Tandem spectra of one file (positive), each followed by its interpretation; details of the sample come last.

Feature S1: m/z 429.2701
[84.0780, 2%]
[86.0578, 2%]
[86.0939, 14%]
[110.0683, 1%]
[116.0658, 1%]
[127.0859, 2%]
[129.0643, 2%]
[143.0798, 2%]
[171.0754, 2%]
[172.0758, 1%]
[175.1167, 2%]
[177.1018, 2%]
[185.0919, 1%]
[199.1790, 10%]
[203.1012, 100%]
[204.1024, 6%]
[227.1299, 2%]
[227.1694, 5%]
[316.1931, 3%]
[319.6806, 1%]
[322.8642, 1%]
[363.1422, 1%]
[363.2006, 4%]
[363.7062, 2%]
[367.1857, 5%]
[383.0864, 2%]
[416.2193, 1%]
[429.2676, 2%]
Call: C20H37N4O6+; most likely C20H36N4O6 as [M+H]+. No structure assigned. Estimated probability 0.96. RT = 1.9 min.
Assigned peaks: m/z 429.2676 C20H37N4O6+ precursor; m/z 203.1012 C8H15N2O4+; m/z 199.1790 C11H23N2O+

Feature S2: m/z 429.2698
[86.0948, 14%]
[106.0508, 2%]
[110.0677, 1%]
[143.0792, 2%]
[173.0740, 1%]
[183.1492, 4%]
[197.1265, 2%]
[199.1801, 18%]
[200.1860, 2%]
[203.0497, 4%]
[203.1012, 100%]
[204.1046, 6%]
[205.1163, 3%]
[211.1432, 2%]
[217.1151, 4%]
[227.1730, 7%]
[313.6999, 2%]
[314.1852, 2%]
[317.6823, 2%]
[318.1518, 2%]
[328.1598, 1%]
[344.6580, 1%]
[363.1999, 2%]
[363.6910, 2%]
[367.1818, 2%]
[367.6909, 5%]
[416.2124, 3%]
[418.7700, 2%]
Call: C20H37N4O6+; most likely C20H36N4O6 as [M+H]+. No structure assigned. Estimated probability 0.95. RT = 1.8 min.
Assigned peaks: m/z 227.1730 C12H23N2O2+; m/z 217.1151 C9H17N2O4+; m/z 203.1012 C8H15N2O4+; m/z 86.0948 C5H12N+

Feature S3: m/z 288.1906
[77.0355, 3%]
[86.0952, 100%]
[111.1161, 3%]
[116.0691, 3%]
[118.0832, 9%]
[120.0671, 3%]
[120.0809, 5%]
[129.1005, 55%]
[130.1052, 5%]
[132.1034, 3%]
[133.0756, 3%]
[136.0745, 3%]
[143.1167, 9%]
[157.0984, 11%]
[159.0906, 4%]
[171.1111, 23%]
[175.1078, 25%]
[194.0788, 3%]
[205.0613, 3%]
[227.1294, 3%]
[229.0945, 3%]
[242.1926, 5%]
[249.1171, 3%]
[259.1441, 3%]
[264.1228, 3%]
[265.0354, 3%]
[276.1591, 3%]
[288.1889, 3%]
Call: C13H26N3O4+; most likely C13H25N3O4 as [M+H]+. No structure assigned. Estimated probability 0.96. RT = 2.0 min.
Assigned peaks: m/z 288.1889 C13H26N3O4+ precursor; m/z 175.1078 C10H13N3+•; m/z 171.1111 C8H15N2O2+; m/z 157.0984 C12H13+; m/z 143.1167 C7H15N2O+; m/z 129.1005 C6H13N2O+; m/z 86.0952 C5H12N+
Chance of each structure for C13H25N3O4 [M+H]+: Gly-Val-Leu, CC(C)CC(NC(=O)C(NC(=O)CN)C(C)C)C(=O)O: 10%; Gly-Leu-Val, CC(C)CC(NC(=O)CN)C(=O)NC(C(=O)O)C(C)C: 8%; Leu-Gly-Val, CC(C)CC(N)C(=O)NCC(=O)NC(C(=O)O)C(C)C: 7%; Gly-Ile-Val, CCC(C)C(NC(=O)CN)C(=O)NC(C(=O)O)C(C)C: 6%; Gly-Val-Ile, CCC(C)C(NC(=O)C(NC(=O)CN)C(C)C)C(=O)O: 5%; other: 64%

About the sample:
Study organism: Homo sapiens
Instrument: maXis
Study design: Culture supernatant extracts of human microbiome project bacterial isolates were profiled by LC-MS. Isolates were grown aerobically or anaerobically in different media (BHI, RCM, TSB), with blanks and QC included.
Setting: anaerobic
Medium: reinforced clostridial medium
Material: culture supernatant
Method: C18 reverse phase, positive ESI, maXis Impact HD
Extract: SPE, 100% methanol elution
Project: HMP cultures full set
Tags: bacteria, cultures, gut
Repository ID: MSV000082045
